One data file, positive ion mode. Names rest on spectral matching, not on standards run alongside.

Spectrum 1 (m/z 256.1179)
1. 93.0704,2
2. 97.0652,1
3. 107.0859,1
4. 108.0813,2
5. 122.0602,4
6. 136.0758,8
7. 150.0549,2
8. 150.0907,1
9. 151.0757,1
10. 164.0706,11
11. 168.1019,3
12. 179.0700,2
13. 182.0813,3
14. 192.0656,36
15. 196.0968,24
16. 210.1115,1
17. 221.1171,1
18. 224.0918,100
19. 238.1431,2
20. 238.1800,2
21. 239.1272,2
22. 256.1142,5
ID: Ion C12H18NO5+, likely [M+H]+ of C12H17NO5; structure open. Confidence 0.94. Retention 4.7 min.
Possible structures for C12H17NO5 [M+H]+ (probability): COC(=O)CCC1(C)C=C(CC(=O)OC)NC1=O (0.08) | COC(=O)C=C1CNC(=O)C1(C)CCC(=O)OC (0.06) | COC(=O)CCC1C(=O)NC2(C)OC(=O)CC12C (0.04) | none of these (0.82)
Annotated peaks: m/z 136.0758 C8H10NO+ loss of C4H8O4 | m/z 164.0706 C9H10NO2+ loss of C3H8O3 | m/z 192.0656 C10H10NO3+ loss of C2H8O2 | m/z 196.0968 C10H14NO3+ loss of C2H4O2 | m/z 224.0918 C11H14NO4+ loss of CH4O

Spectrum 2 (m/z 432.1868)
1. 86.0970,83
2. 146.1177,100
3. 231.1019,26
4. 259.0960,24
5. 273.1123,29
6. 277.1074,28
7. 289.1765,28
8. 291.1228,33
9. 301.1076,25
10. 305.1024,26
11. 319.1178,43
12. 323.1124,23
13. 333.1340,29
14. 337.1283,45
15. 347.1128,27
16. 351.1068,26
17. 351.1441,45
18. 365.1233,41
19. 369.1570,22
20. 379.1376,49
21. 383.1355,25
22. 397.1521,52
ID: Ion formula C19H30NO10+; adduct and structure open. Confidence 0.95. Retention 4.8 min.
Annotated peaks: m/z 231.1019 C14H15O3+ | m/z 273.1123 C16H17O4+ loss of C3H13NO6 | m/z 291.1228 C16H19O5+ loss of C3H11NO5 | m/z 301.1076 C17H17O5+ loss of C2H13NO5 | m/z 305.1024 C16H17O6+ loss of C3H13NO4 | m/z 319.1178 C17H19O6+ loss of C2H11NO4 | m/z 323.1124 C16H19O7+ loss of C3H11NO3 | m/z 333.1340 C18H21O6+ loss of CH9NO4 | m/z 337.1283 C17H21O7+ loss of C2H9NO3 | m/z 347.1128 C18H19O7+ loss of CH11NO3 | m/z 351.1441 C18H23O7+ loss of CH7NO3 | m/z 365.1233 C18H21O8+ loss of CH9NO2 | m/z 383.1355 C18H23O9+ loss of CH7NO

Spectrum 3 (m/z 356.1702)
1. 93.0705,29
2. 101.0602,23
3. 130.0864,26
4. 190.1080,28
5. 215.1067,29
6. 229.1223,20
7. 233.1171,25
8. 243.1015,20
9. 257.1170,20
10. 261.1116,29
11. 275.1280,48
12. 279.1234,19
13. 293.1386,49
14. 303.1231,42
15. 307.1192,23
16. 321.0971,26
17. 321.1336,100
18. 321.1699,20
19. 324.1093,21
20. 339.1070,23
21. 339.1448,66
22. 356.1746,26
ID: Ion formula C17H26NO7+; adduct and structure open. Confidence 1.00. Retention 4.9 min.
Annotated peaks: m/z 93.0705 C7H9+ | m/z 101.0602 C5H9O2+ | m/z 190.1080 C8H16NO4+ loss of C9H10O3 | m/z 215.1067 C14H15O2+ loss of C3H11NO5 | m/z 229.1223 C15H17O2+ loss of C2H9NO5 | m/z 233.1171 C14H17O3+ loss of C3H9NO4 | m/z 243.1015 C15H15O3+ loss of C2H11NO4 | m/z 275.1280 C16H19O4+ loss of CH7NO3 | m/z 279.1234 C15H19O5+ loss of C2H7NO2 | m/z 293.1386 C16H21O5+ loss of CH5NO2 | m/z 303.1231 C17H19O5+ loss of 2 H2O + NH3 | m/z 307.1192 C16H19O6+ loss of CH7NO | m/z 321.1336 C17H21O6+ loss of H2O + NH3 | m/z 339.1448 C17H23O7+ loss of NH3 | m/z 356.1746 C17H26NO7+ precursor

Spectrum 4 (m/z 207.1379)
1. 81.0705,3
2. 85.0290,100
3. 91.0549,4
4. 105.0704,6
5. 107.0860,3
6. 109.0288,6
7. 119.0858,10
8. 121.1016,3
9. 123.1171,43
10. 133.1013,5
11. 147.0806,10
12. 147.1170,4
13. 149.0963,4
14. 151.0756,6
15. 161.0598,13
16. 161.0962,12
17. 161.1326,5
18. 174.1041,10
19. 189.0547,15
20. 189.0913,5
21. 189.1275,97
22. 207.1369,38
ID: Ion formula C13H19O2+; adduct and structure open. Confidence 0.99. Retention 5.2 min.
Annotated peaks: m/z 85.0290 C4H5O2+ loss of C9H14 | m/z 105.0704 C8H9+ loss of C5H10O2 | m/z 109.0288 C6H5O2+ loss of C7H14 | m/z 119.0858 C9H11+ loss of C4H8O2 | m/z 123.1171 C9H15+ loss of C4H4O2 | m/z 133.1013 C10H13+ loss of C3H6O2 | m/z 147.0806 C10H11O+ loss of C3H8O | m/z 147.1170 C11H15+ loss of C2H4O2 | m/z 151.0756 C9H11O2+ loss of C4H8 | m/z 161.0962 C11H13O+ loss of C2H6O | m/z 161.1326 C12H17+ loss of CH2O2 | m/z 174.1041 C12H14O+• | m/z 189.1275 C13H17O+ loss of H2O | m/z 207.1369 C13H19O2+ precursor

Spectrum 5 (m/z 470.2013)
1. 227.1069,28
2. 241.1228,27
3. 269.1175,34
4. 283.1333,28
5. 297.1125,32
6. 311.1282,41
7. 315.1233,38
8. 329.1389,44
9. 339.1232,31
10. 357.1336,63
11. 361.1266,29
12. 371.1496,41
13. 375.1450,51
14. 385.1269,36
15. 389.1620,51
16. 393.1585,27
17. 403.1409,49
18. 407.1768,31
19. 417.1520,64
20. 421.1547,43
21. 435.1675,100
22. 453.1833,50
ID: Unknown. Retention 5.4 min.

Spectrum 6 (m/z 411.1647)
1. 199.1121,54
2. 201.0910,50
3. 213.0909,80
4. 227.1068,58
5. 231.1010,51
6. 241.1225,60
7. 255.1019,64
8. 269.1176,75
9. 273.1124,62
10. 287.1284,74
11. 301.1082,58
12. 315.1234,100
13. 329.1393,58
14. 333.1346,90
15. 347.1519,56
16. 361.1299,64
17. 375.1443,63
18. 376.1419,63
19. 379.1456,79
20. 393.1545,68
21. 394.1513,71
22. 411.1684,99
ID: Ion C20H27O9+, likely [M+H]+ of C20H26O9; structure open. Confidence 0.95. Retention 5.3 min.
Annotated peaks: m/z 199.1121 C14H15O+ | m/z 201.0910 C13H13O2+ | m/z 213.0909 C14H13O2+ loss of C6H14O7 | m/z 227.1068 C15H15O2+ loss of C5H12O7 | m/z 241.1225 C16H17O2+ loss of C4H10O7 | m/z 269.1176 C17H17O3+ loss of C3H10O6 | m/z 273.1124 C16H17O4+ loss of C4H10O5 | m/z 287.1284 C17H19O4+ loss of C3H8O5 | m/z 301.1082 C17H17O5+ loss of C3H10O4 | m/z 315.1234 C18H19O5+ loss of C2H8O4 | m/z 329.1393 C19H21O5+ loss of CH6O4 | m/z 333.1346 C18H21O6+ loss of C2H6O3 | m/z 361.1299 C19H21O7+ loss of CH6O2 | m/z 375.1443 C20H23O7+ loss of 2 H2O | m/z 393.1545 C20H25O8+ loss of H2O | m/z 411.1684 C20H27O9+ precursor

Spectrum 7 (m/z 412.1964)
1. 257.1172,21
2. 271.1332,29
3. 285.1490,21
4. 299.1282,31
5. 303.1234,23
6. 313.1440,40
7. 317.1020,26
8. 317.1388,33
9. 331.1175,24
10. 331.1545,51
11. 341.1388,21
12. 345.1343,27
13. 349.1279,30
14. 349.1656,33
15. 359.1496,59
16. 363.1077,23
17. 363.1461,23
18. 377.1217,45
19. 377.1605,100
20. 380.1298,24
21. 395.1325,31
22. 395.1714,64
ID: Ion C20H30NO8+, likely [M+NH4]+ of C20H26O8; structure open. Confidence 0.99. Retention 5.3 min.
Annotated peaks: m/z 271.1332 C17H19O3+ loss of C3H11NO5 | m/z 285.1490 C18H21O3+ loss of C2H9NO5 | m/z 299.1282 C18H19O4+ loss of C2H11NO4 | m/z 303.1234 C17H19O5+ loss of C3H11NO3 | m/z 313.1440 C19H21O4+ loss of CH9NO4 | m/z 317.1020 C17H17O6+ loss of C3H13NO2 | m/z 317.1388 C18H21O5+ loss of C2H9NO3 | m/z 331.1175 C18H19O6+ loss of C2H11NO2 | m/z 331.1545 C19H23O5+ loss of CH7NO3 | m/z 341.1388 C20H21O5+ loss of H9NO3 | m/z 345.1343 C19H21O6+ loss of CH9NO2 | m/z 349.1656 C19H25O6+ loss of CH5NO2 | m/z 359.1496 C20H23O6+ loss of 2 H2O + NH3 | m/z 363.1461 C19H23O7+ loss of CH7NO | m/z 377.1605 C20H25O7+ loss of H2O + NH3 | m/z 395.1714 C20H27O8+ loss of NH3

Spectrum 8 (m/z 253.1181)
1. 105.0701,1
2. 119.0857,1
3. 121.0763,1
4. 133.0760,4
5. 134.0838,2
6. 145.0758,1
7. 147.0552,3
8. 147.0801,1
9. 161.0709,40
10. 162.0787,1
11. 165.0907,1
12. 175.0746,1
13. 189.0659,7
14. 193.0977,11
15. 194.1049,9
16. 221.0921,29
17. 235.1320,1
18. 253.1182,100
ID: Ion C12H17N2O4+, likely [M+H]+ of C12H16N2O4; structure open. Confidence 0.99. Retention 5.6 min.
Possible structures for C12H16N2O4 [M+H]+ (probability): methyl 3-[5-(3-methoxy-3-oxopropyl)pyrazin-2-yl]propanoate, COC(=O)CCc1cnc(CCC(=O)OC)cn1 (0.11) | none of these (0.89)
Annotated peaks: m/z 133.0760 C8H9N2+ loss of C4H8O4 | m/z 147.0552 C8H7N2O+ loss of C4H10O3 | m/z 161.0709 C9H9N2O+ loss of C3H8O3 | m/z 189.0659 C10H9N2O2+ loss of C2H8O2 | m/z 193.0977 C10H13N2O2+ loss of C2H4O2 | m/z 194.1049 C10H14N2O2+• | m/z 221.0921 C11H13N2O3+ loss of CH4O | m/z 253.1182 C12H17N2O4+ precursor

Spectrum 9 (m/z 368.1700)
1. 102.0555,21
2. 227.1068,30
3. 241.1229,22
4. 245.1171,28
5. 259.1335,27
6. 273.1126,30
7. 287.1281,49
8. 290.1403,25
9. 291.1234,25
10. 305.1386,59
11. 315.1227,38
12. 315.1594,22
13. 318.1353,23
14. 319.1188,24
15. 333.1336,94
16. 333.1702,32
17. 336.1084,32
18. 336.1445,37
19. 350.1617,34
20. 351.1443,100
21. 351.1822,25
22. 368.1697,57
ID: Ion formula C18H26NO7+; adduct and structure open. Confidence 1.00. Retention 5.3 min.
Annotated peaks: m/z 227.1068 C15H15O2+ loss of C3H11NO5 | m/z 241.1229 C16H17O2+ loss of C2H9NO5 | m/z 245.1171 C15H17O3+ loss of C3H9NO4 | m/z 259.1335 C16H19O3+ loss of C2H7NO4 | m/z 273.1126 C16H17O4+ loss of C2H9NO3 | m/z 287.1281 C17H19O4+ loss of CH7NO3 | m/z 290.1403 C16H20NO4+ loss of C2H6O3 | m/z 291.1234 C16H19O5+ loss of C2H7NO2 | m/z 305.1386 C17H21O5+ loss of CH5NO2 | m/z 315.1227 C18H19O5+ loss of 2 H2O + NH3 | m/z 318.1353 C17H20NO5+ loss of CH6O2 | m/z 319.1188 C17H19O6+ loss of CH7NO | m/z 333.1336 C18H21O6+ loss of H2O + NH3 | m/z 336.1445 C17H22NO6+ loss of CH4O | m/z 350.1617 C18H24NO6+ loss of H2O | m/z 351.1443 C18H23O7+ loss of NH3 | m/z 368.1697 C18H26NO7+ precursor

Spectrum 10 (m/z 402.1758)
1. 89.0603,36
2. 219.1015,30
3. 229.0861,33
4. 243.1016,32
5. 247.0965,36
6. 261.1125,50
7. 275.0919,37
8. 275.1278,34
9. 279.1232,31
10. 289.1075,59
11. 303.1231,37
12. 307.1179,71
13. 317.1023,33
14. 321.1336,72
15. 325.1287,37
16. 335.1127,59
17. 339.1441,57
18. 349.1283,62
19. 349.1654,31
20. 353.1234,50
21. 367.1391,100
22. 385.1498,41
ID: Ion C18H28NO9+, likely [M+NH4]+ of C18H24O9; structure open. Confidence 0.99. Retention 5.0 min.
Annotated peaks: m/z 89.0603 C4H9O2+ | m/z 219.1015 C13H15O3+ loss of C5H13NO6 | m/z 243.1016 C15H15O3+ loss of C3H13NO6 | m/z 261.1125 C15H17O4+ loss of C3H11NO5 | m/z 275.0919 C15H15O5+ loss of C3H13NO4 | m/z 275.1278 C16H19O4+ loss of C2H9NO5 | m/z 279.1232 C15H19O5+ loss of C3H9NO4 | m/z 289.1075 C16H17O5+ loss of C2H11NO4 | m/z 303.1231 C17H19O5+ loss of CH9NO4 | m/z 307.1179 C16H19O6+ loss of C2H9NO3 | m/z 317.1023 C17H17O6+ loss of CH11NO3 | m/z 321.1336 C17H21O6+ loss of CH7NO3 | m/z 325.1287 C16H21O7+ loss of C2H7NO2 | m/z 335.1127 C17H19O7+ loss of CH9NO2 | m/z 339.1441 C17H23O7+ loss of CH5NO2 | m/z 349.1283 C18H21O7+ loss of 2 H2O + NH3 | m/z 353.1234 C17H21O8+ loss of CH7NO | m/z 367.1391 C18H23O8+ loss of H2O + NH3 | m/z 385.1498 C18H25O9+ loss of NH3

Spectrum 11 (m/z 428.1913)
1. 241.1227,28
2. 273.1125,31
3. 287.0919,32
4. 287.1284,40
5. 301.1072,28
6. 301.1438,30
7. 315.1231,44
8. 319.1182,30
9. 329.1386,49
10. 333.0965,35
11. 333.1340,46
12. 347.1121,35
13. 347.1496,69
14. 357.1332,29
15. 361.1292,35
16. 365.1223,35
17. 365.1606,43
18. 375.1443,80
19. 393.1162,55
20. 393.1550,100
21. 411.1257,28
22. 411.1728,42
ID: Ion C20H30NO9+, likely [M+NH4]+ of C20H26O9; structure open. Confidence 0.99. Retention 4.8 min.
Annotated peaks: m/z 287.1284 C17H19O4+ loss of C3H11NO5 | m/z 301.1072 C17H17O5+ loss of C3H13NO4 | m/z 301.1438 C18H21O4+ loss of C2H9NO5 | m/z 315.1231 C18H19O5+ loss of C2H11NO4 | m/z 319.1182 C17H19O6+ loss of C3H11NO3 | m/z 329.1386 C19H21O5+ loss of CH9NO4 | m/z 333.1340 C18H21O6+ loss of C2H9NO3 | m/z 347.1496 C19H23O6+ loss of CH7NO3 | m/z 357.1332 C20H21O6+ loss of H9NO3 | m/z 361.1292 C19H21O7+ loss of CH9NO2 | m/z 365.1606 C19H25O7+ loss of CH5NO2 | m/z 375.1443 C20H23O7+ loss of 2 H2O + NH3 | m/z 393.1550 C20H25O8+ loss of H2O + NH3

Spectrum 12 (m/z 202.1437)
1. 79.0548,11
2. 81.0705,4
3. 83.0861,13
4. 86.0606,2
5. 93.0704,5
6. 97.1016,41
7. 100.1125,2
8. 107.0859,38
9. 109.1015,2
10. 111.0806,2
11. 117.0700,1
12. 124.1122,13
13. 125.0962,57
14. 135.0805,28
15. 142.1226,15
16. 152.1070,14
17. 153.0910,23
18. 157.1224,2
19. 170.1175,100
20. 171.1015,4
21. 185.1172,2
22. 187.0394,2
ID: Ion C10H20NO3+, likely [M+H]+ of C10H19NO3; structure open. Likely class: Fatty Acyls. Confidence 0.99. Retention 5.5 min.
Possible structures for C10H19NO3 [M+H]+ (probability): methyl 9-amino-9-oxononanoate, COC(=O)CCCCCCCC(N)=O (0.42) | 10-amino-10-oxodecanoic acid, NC(=O)CCCCCCCCC(=O)O (0.03) | 8-amino-3,6-dimethyl-8-oxooctanoic acid, CC(CCC(C)CC(=O)O)CC(N)=O (0.03) | none of these (0.52)
Annotated peaks: m/z 79.0548 C6H7+ loss of C4H13NO3 | m/z 81.0705 C6H9+ loss of C4H11NO3 | m/z 83.0861 C6H11+ loss of C4H9NO3 | m/z 93.0704 C7H9+ loss of C3H11NO3 | m/z 97.1016 C7H13+ loss of C3H7NO3 | m/z 107.0859 C8H11+ loss of C2H9NO3 | m/z 124.1122 C8H14N+ loss of C2H6O3 | m/z 125.0962 C8H13O+ loss of C2H7NO2 | m/z 135.0805 C9H11O+ loss of CH9NO2 | m/z 142.1226 C8H16NO+ loss of C2H4O2 | m/z 152.1070 C9H14NO+ loss of CH6O2 | m/z 153.0910 C9H13O2+ loss of CH7NO | m/z 170.1175 C9H16NO2+ loss of CH4O

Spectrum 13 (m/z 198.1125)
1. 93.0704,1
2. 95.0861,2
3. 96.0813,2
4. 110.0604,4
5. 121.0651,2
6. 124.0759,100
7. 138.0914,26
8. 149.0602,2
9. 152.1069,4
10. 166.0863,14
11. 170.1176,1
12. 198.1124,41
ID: Ion C10H16NO3+, likely [M+H]+ of C10H15NO3; structure open. Confidence 0.73. Retention 5.0 min.
Annotated peaks: m/z 124.0759 C7H10NO+ loss of C3H6O2 | m/z 138.0914 C8H12NO+ loss of C2H4O2 | m/z 152.1069 C9H14NO+ loss of CH2O2 | m/z 166.0863 C9H12NO2+ loss of CH4O | m/z 198.1124 C10H16NO3+ precursor

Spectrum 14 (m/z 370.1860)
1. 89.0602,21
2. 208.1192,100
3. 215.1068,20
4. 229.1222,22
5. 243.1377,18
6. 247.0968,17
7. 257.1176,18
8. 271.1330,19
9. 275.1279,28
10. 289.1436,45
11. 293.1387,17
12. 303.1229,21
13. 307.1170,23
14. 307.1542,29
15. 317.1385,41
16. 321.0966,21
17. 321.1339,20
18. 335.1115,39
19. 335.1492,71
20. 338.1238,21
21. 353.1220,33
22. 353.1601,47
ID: Ion formula C18H28NO7+; adduct and structure open. Confidence 1.00. Retention 5.5 min.
Annotated peaks: m/z 89.0602 C4H9O2+ | m/z 208.1192 C8H18NO5+ loss of C10H10O2 | m/z 229.1222 C15H17O2+ loss of C3H11NO5 | m/z 257.1176 C16H17O3+ loss of C2H11NO4 | m/z 271.1330 C17H19O3+ loss of CH9NO4 | m/z 275.1279 C16H19O4+ loss of C2H9NO3 | m/z 289.1436 C17H21O4+ loss of CH7NO3 | m/z 293.1387 C16H21O5+ loss of C2H7NO2 | m/z 303.1229 C17H19O5+ loss of CH9NO2 | m/z 307.1542 C17H23O5+ loss of CH5NO2 | m/z 317.1385 C18H21O5+ loss of 2 H2O + NH3 | m/z 321.1339 C17H21O6+ loss of CH7NO | m/z 335.1492 C18H23O6+ loss of H2O + NH3 | m/z 353.1601 C18H25O7+ loss of NH3

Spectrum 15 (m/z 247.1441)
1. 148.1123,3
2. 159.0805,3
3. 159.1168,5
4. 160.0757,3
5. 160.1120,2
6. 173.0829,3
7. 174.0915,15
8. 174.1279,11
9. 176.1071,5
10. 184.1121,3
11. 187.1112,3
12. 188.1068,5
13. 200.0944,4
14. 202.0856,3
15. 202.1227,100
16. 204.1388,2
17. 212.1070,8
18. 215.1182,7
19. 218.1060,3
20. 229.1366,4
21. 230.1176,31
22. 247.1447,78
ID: Ion formula C14H19N2O2+; adduct and structure open. Confidence 1.00. Retention 5.0 min.
Annotated peaks: m/z 159.1168 C12H15+ loss of C2H4N2O2 | m/z 174.0915 C11H12NO+ loss of C3H7NO | m/z 174.1279 C12H16N+ loss of C2H3NO2 | m/z 176.1071 C11H14NO+ loss of C3H5NO | m/z 188.1068 C12H14NO+ loss of C2H5NO | m/z 202.1227 C13H16NO+ loss of CH3NO | m/z 212.1070 C14H14NO+ loss of H2O + NH3 | m/z 215.1182 C13H15N2O+ loss of CH4O | m/z 230.1176 C14H16NO2+ loss of NH3 | m/z 247.1447 C14H19N2O2+ precursor

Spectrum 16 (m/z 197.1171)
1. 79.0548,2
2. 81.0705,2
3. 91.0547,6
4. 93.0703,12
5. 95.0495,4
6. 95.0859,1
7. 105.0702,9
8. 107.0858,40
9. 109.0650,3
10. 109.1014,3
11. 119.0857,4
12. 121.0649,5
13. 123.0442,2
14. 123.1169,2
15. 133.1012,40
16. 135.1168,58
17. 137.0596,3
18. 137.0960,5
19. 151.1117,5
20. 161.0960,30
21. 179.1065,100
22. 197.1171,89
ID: Neutral formula C11H16O3 ([M+H]+); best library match Loliolide, SMILES CC1(C)CC(O)CC2(C)OC(=O)C=C12. Stereochemistry is not determined. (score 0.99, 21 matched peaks). Retention 4.9 min.
Annotated peaks: m/z 79.0548 C6H7+ loss of C5H10O3 | m/z 81.0705 C6H9+ loss of C5H8O3 | m/z 91.0547 C7H7+ loss of C4H10O3 | m/z 93.0703 C7H9+ loss of C4H8O3 | m/z 95.0495 C6H7O+ loss of C5H10O2 | m/z 95.0859 C7H11+ loss of C4H6O3 | m/z 105.0702 C8H9+ loss of C3H8O3 | m/z 107.0858 C8H11+ loss of C3H6O3 | m/z 109.0650 C7H9O+ loss of C4H8O2 | m/z 109.1014 C8H13+ loss of C3H4O3 | m/z 119.0857 C9H11+ loss of C2H6O3 | m/z 121.0649 C8H9O+ loss of C3H8O2 | m/z 123.0442 C7H7O2+ loss of C4H10O | m/z 123.1169 C9H15+ loss of C2H2O3 | m/z 133.1012 C10H13+ loss of CH2O2 + H2O | m/z 135.1168 C10H15+ loss of CH2O3 | m/z 137.0596 C8H9O2+ loss of C3H8O | m/z 137.0960 C9H13O+ loss of C2H4O2 | m/z 151.1117 C10H15O+ loss of CH2O2 | m/z 161.0960 C11H13O+ loss of 2 H2O | m/z 179.1065 C11H15O2+ loss of H2O | m/z 197.1171 C11H17O3+ precursor

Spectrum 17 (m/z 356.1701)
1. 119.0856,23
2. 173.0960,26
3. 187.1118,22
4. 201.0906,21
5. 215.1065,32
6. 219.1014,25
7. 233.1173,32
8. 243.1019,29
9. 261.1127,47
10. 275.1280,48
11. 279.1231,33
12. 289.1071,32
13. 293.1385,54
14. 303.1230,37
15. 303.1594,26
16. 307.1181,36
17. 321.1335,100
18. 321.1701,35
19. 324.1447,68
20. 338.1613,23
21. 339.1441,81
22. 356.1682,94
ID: No annotation. Retention 5.6 min.

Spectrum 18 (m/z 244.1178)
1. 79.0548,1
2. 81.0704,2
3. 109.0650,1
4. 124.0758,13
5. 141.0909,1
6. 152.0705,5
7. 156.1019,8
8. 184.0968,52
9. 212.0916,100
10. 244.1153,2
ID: Ion C11H18NO5+, likely [M+H]+ of C11H17NO5; structure open. Likely class: Carboxylic acids and derivatives. Confidence 0.97. Retention 4.8 min.
Annotated peaks: m/z 124.0758 C7H10NO+ loss of C4H8O4 | m/z 152.0705 C8H10NO2+ loss of C3H8O3 | m/z 156.1019 C8H14NO2+ loss of C3H4O3 | m/z 184.0968 C9H14NO3+ loss of C2H4O2 | m/z 212.0916 C10H14NO4+ loss of CH4O

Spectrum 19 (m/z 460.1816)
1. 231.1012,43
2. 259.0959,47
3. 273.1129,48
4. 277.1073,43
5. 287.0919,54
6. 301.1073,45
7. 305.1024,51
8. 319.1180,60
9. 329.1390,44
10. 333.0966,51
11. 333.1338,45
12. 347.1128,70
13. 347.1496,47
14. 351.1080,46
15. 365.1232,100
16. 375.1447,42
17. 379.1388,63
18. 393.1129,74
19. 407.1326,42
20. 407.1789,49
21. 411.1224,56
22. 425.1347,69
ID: Ion formula C20H30NO11+; adduct and structure open. Confidence 0.99. Retention 5.5 min.
Annotated peaks: m/z 277.1073 C15H17O5+ loss of C5H13NO6 | m/z 301.1073 C17H17O5+ loss of C3H13NO6 | m/z 319.1180 C17H19O6+ loss of C3H11NO5 | m/z 329.1390 C19H21O5+ loss of CH9NO6 | m/z 333.1338 C18H21O6+ loss of C2H9NO5 | m/z 347.1128 C18H19O7+ loss of C2H11NO4 | m/z 347.1496 C19H23O6+ loss of CH7NO5 | m/z 351.1080 C17H19O8+ loss of C3H11NO3 | m/z 365.1232 C18H21O8+ loss of C2H9NO3 | m/z 379.1388 C19H23O8+ loss of CH7NO3 | m/z 407.1789 C17H29NO10+•

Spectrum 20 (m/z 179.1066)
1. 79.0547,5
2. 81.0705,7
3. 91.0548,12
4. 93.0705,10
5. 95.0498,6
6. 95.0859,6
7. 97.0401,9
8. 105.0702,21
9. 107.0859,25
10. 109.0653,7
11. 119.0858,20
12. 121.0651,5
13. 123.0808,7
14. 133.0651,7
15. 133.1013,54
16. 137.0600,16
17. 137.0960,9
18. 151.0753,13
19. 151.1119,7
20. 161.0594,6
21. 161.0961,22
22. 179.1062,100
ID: Ion formula C11H15O2+; adduct and structure open. Confidence 1.00. Retention 4.9 min.
Annotated peaks: m/z 79.0547 C6H7+ loss of C5H8O2 | m/z 81.0705 C6H9+ loss of C5H6O2 | m/z 91.0548 C7H7+ loss of C4H8O2 | m/z 93.0705 C7H9+ loss of C4H6O2 | m/z 95.0498 C6H7O+ loss of C5H8O | m/z 95.0859 C7H11+ loss of C4H4O2 | m/z 105.0702 C8H9+ loss of C3H6O2 | m/z 107.0859 C8H11+ loss of C3H4O2 | m/z 109.0653 C7H9O+ loss of C4H6O | m/z 119.0858 C9H11+ loss of C2H4O2 | m/z 121.0651 C8H9O+ loss of C3H6O | m/z 123.0808 C8H11O+ loss of C3H4O | m/z 133.0651 C9H9O+ loss of C2H6O | m/z 133.1013 C10H13+ loss of CH2O2 | m/z 137.0600 C8H9O2+ loss of C3H6 | m/z 137.0960 C9H13O+ loss of C2H2O | m/z 151.0753 C9H11O2+ loss of C2H4 | m/z 151.1119 C10H15O+ loss of CO | m/z 161.0961 C11H13O+ loss of H2O | m/z 179.1062 C11H15O2+ precursor

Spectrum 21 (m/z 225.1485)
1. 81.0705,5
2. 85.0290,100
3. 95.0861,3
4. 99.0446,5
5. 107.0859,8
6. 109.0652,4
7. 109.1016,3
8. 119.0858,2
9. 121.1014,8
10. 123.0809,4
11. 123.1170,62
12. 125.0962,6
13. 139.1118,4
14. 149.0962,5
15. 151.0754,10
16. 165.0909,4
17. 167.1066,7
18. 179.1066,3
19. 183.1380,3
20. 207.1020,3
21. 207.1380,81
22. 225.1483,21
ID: Ion C13H21O3+, likely [M+H]+ of C13H20O3; structure open. Confidence 0.96. Retention 5.2 min.
Annotated peaks: m/z 81.0705 C6H9+ loss of C7H12O3 | m/z 85.0290 C4H5O2+ loss of C9H16O | m/z 99.0446 C5H7O2+ loss of C8H14O | m/z 107.0859 C8H11+ loss of C5H10O3 | m/z 121.1014 C9H13+ loss of C4H8O3 | m/z 123.1170 C9H15+ loss of C4H6O3 | m/z 125.0962 C8H13O+ loss of C5H8O2 | m/z 149.0962 C10H13O+ loss of C3H8O2 | m/z 151.0754 C9H11O2+ loss of C4H10O | m/z 167.1066 C10H15O2+ loss of C3H6O | m/z 207.1380 C13H19O2+ loss of H2O | m/z 225.1483 C13H21O3+ precursor

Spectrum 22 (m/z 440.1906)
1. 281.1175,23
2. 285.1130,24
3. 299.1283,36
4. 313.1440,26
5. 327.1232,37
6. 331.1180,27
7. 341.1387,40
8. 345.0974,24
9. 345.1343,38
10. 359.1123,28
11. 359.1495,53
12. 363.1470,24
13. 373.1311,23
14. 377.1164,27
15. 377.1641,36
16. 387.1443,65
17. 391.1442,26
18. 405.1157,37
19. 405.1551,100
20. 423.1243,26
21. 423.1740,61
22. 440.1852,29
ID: Ion C21H30NO9+, likely [M+NH4]+ of C21H26O9; structure open. Confidence 0.93. Retention 4.8 min.
Annotated peaks: m/z 281.1175 C18H17O3+ loss of C3H13NO6 | m/z 299.1283 C18H19O4+ loss of C3H11NO5 | m/z 313.1440 C19H21O4+ loss of C2H9NO5 | m/z 327.1232 C19H19O5+ loss of C2H11NO4 | m/z 331.1180 C18H19O6+ loss of C3H11NO3 | m/z 341.1387 C20H21O5+ loss of CH9NO4 | m/z 345.0974 C18H17O7+ loss of C3H13NO2 | m/z 345.1343 C19H21O6+ loss of C2H9NO3 | m/z 359.1495 C20H23O6+ loss of CH7NO3 | m/z 387.1443 C21H23O7+ loss of 2 H2O + NH3 | m/z 405.1551 C21H25O8+ loss of H2O + NH3

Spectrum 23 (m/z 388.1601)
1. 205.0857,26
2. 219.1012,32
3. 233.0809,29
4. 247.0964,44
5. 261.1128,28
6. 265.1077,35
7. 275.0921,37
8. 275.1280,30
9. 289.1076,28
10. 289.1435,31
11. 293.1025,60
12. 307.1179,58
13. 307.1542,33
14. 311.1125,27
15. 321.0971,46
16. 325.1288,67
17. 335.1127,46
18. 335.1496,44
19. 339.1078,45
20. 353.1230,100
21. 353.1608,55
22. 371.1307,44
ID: Ion C17H26NO9+, likely [M+NH4]+ of C17H22O9; structure open. Likely class: Prenol lipids. Confidence 0.99. Retention 4.8 min.
Annotated peaks: m/z 205.0857 C12H13O3+ loss of C5H13NO6 | m/z 247.0964 C14H15O4+ loss of C3H11NO5 | m/z 261.1128 C15H17O4+ loss of C2H9NO5 | m/z 265.1077 C14H17O5+ loss of C3H9NO4 | m/z 275.0921 C15H15O5+ loss of C2H11NO4 | m/z 275.1280 C16H19O4+ loss of CH7NO5 | m/z 289.1076 C16H17O5+ loss of CH9NO4 | m/z 293.1025 C15H17O6+ loss of C2H9NO3 | m/z 307.1179 C16H19O6+ loss of CH7NO3 | m/z 311.1125 C15H19O7+ loss of C2H7NO2 | m/z 321.0971 C16H17O7+ loss of CH9NO2 | m/z 325.1288 C16H21O7+ loss of CH5NO2 | m/z 335.1127 C17H19O7+ loss of 2 H2O + NH3 | m/z 339.1078 C16H19O8+ loss of CH7NO | m/z 353.1230 C17H21O8+ loss of H2O + NH3

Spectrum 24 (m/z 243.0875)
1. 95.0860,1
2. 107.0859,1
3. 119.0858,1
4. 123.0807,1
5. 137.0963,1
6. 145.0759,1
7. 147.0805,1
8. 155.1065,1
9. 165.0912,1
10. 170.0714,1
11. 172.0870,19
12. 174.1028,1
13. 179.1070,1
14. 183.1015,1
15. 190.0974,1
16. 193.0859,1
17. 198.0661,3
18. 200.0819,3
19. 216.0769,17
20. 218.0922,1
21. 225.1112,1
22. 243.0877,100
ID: C12H10N4O2, seen as [M+H]+. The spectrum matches lumichrome, Cc1cc2nc3[nH]c(=O)[nH]c(=O)c3nc2cc1C (MSI level 2). (Organoheterocyclic compounds / Pteridines and derivatives). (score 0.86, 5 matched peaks). Retention 5.2 min.
Annotated peaks: m/z 172.0870 C10H10N3+ loss of C2HNO2 | m/z 198.0661 C11H8N3O+ loss of CH3NO | m/z 200.0819 C11H10N3O+ loss of HNCO | m/z 216.0769 C11H10N3O2+ loss of HCN | m/z 243.0877 C12H11N4O2+ precursor

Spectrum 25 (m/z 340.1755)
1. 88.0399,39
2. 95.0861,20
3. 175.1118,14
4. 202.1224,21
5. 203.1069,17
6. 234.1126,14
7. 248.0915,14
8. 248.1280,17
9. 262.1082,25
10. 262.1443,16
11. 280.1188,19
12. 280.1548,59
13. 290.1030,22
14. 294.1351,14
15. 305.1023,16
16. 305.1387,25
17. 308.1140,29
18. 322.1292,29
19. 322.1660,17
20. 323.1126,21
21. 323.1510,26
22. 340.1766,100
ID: Ion formula C17H26NO6+; adduct and structure open. Confidence 1.00. Retention 4.7 min.
Annotated peaks: m/z 88.0399 C3H6NO2+ | m/z 95.0861 C7H11+ | m/z 175.1118 C12H15O+ loss of C5H11NO5 | m/z 202.1224 C13H16NO+ loss of C4H10O5 | m/z 203.1069 C13H15O2+ loss of C4H11NO4 | m/z 234.1126 C13H16NO3+ loss of C4H10O3 | m/z 248.1280 C14H18NO3+ loss of C3H8O3 | m/z 262.1082 C14H16NO4+ loss of C3H10O2 | m/z 262.1443 C15H20NO3+ loss of C2H6O3 | m/z 280.1188 C14H18NO5+ loss of C3H8O | m/z 280.1548 C15H22NO4+ loss of C2H4O2 | m/z 294.1351 C15H20NO5+ loss of C2H6O | m/z 305.1387 C17H21O5+ loss of H2O + NH3 | m/z 322.1660 C17H24NO5+ loss of H2O | m/z 323.1510 C17H23O6+ loss of NH3 | m/z 340.1766 C17H26NO6+ precursor

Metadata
Source given for the study: environmental samples
Acquired on: Q Exactive
Study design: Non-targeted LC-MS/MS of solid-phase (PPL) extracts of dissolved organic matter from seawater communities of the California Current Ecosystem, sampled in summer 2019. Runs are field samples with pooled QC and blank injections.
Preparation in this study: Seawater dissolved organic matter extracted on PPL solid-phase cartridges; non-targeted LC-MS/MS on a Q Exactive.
Extract: PPL solid-phase extraction
Setting: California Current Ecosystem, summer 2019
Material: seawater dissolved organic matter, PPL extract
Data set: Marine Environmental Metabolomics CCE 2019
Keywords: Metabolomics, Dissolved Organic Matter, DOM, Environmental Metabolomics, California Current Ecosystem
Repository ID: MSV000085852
